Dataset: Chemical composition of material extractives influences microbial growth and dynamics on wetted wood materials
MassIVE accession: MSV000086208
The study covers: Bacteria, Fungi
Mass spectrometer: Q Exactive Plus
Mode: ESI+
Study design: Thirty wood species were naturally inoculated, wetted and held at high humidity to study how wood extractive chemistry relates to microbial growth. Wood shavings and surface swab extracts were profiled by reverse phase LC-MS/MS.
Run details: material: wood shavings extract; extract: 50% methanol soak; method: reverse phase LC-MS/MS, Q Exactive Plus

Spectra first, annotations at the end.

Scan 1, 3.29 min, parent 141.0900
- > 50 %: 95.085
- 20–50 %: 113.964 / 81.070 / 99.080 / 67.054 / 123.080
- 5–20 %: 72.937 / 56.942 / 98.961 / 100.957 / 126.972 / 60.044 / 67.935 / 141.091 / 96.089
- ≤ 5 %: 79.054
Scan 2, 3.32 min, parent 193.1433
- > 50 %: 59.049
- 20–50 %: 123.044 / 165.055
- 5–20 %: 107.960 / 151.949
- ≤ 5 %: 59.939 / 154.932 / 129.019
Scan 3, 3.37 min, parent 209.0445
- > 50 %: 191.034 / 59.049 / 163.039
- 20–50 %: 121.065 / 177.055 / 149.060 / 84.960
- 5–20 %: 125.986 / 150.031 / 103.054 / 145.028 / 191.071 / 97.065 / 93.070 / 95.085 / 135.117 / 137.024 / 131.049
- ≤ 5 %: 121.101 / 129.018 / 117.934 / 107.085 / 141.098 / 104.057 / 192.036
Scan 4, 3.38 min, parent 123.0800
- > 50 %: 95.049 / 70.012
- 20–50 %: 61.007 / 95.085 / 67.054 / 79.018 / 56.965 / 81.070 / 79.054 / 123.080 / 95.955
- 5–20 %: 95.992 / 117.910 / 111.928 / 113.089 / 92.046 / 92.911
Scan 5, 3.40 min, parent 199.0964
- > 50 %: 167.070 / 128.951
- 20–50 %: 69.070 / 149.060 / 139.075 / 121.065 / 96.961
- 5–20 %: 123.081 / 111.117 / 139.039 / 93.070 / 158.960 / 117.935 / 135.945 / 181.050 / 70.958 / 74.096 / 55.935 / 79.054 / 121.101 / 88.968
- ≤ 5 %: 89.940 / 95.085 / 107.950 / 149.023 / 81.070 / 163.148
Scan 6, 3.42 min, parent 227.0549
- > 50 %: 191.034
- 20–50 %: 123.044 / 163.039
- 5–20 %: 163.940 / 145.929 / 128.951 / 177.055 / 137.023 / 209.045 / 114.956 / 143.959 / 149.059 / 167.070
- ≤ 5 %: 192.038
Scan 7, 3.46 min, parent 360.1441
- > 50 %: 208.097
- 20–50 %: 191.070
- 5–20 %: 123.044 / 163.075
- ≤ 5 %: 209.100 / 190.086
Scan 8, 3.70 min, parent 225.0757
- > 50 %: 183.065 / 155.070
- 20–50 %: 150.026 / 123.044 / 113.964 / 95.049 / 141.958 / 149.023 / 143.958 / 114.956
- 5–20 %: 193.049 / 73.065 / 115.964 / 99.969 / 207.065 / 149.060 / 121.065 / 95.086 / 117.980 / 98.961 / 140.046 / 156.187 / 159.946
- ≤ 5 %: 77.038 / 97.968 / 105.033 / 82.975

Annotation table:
1 (141.0900): Ion formula C8H13O2+; adduct and structure open. Confidence 0.92.
Peak assignments: 141.091 C8H13O2+ (precursor) | 123.080 C8H11O+ (loss of H2O) | 99.080 C6H11O+ (loss of C2H2O) | 95.085 C7H11+ (loss of CH2O2) | 81.070 C6H9+ (loss of C2H4O2) | 79.054 C6H7+ (loss of C2H6O2) | 67.054 C5H7+ (loss of C3H6O2)
2 (193.1433): C9H21O4+; most likely C9H20O4 as [M+H]+. No structure assigned. Confidence 0.96.
Structure candidates for C9H20O4 [M+H]+, most likely first: 2-[2-(2-hydroxypropoxy)propoxy]propan-1-ol, CC(O)COC(C)COC(C)CO (0.11) | other (0.89)
Peak assignments: 59.049 C3H7O+ (loss of C6H14O3)
3 (209.0445): C10H9O5+; most likely C10H8O5 as [M+H]+. No structure assigned. Confidence 0.81.
Peak assignments: 191.034 C10H7O4+ (loss of H2O) | 163.039 C9H7O3+ (loss of CH2O2) | 145.028 C9H5O2+ (loss of CH2O2 + H2O) | 137.024 C7H5O3+ (loss of C3H4O2) | 131.049 C9H7O+ (loss of CH2O4) | 129.018 C5H5O4+ (loss of C5H4O) | 121.065 C8H9O+ (loss of C2O4) | 103.054 C8H7+ (loss of C2H2O5) | 93.070 C7H9+ (loss of C3O5)
4 (123.0800): C8H11O+; most likely C8H10O as [M+H]+. No structure assigned.
Structure candidates for C8H10O [M+H]+, most likely first: 1-Phenylethanol, CC(O)c1ccccc1 (0.04) | 2-Methylbenzyl alcohol, Cc1ccccc1CO (0.04) | 3-methylbenzyl alcohol, Cc1cccc(CO)c1 (0.04) | other (0.88)
Peak assignments: 123.080 C8H11O+ (precursor) | 95.085 C7H11+ (loss of CO) | 95.049 C6H7O+ (loss of C2H4) | 81.070 C6H9+ (loss of C2H2O) | 79.054 C6H7+ (loss of C2H4O) | 79.018 C5H3O+ (loss of C3H8) | 67.054 C5H7+ (loss of C3H4O)
5 (199.0964): Ion formula C10H15O4+; adduct and structure open.
Peak assignments: 167.070 C9H11O3+ (loss of CH4O) | 149.060 C9H9O2+ (loss of CH6O2) | 139.075 C8H11O2+ (loss of C2H4O2) | 139.039 C7H7O3+ (loss of C3H8O) | 123.081 C8H11O+ (loss of C2H4O3) | 121.101 C9H13+ (loss of CH2O4) | 121.065 C8H9O+ (loss of C2H6O3) | 111.117 C8H15+ (loss of C2O4) | 95.085 C7H11+ (loss of C3H4O4) | 93.070 C7H9+ (loss of C3H6O4) | 81.070 C6H9+ (loss of C4H6O4) | 79.054 C6H7+ (loss of C4H8O4) | 69.070 C5H9+ (loss of C5H6O4)
6 (227.0549): C10H11O6+; most likely C10H10O6 as [M+H]+. No structure assigned.
Peak assignments: 209.045 C10H9O5+ (loss of H2O) | 191.034 C10H7O4+ (loss of 2 H2O) | 163.039 C9H7O3+ (loss of CH2O2 + H2O) | 149.059 C9H9O2+ (loss of CH2O4) | 137.023 C7H5O3+ (loss of C3H6O3) | 123.044 C7H7O2+ (loss of C3H4O4)
7 (360.1441): Ion formula C19H22NO6+; adduct and structure open. Confidence 0.99.
Peak assignments: 208.097 C11H14NO3+ (loss of C8H8O3) | 191.070 C11H11O3+ (loss of C8H11NO3) | 190.086 C11H12NO2+ (loss of C8H10O4) | 163.075 C10H11O2+ (loss of C9H11NO4) | 123.044 C7H7O2+
8 (225.0757): C11H13O5+; most likely C11H12O5 as [M+H]+. No structure assigned. Confidence 0.95.
Peak assignments: 207.065 C11H11O4+ (loss of H2O) | 193.049 C10H9O4+ (loss of CH4O) | 183.065 C9H11O4+ (loss of C2H2O) | 155.070 C8H11O3+ (loss of C3H2O2) | 149.060 C9H9O2+ (loss of C2H4O3) | 149.023 C8H5O3+ (loss of C3H8O2) | 123.044 C7H7O2+ (loss of C4H6O3) | 121.065 C8H9O+ (loss of C3H4O4) | 105.033 C7H5O+ (loss of C4H8O4) | 95.086 C7H11+ (loss of C4H2O5) | 95.049 C6H7O+ (loss of C5H6O4) | 77.038 C6H5+ (loss of C5H8O5) | 73.065 C4H9O+ (loss of C7H4O4)
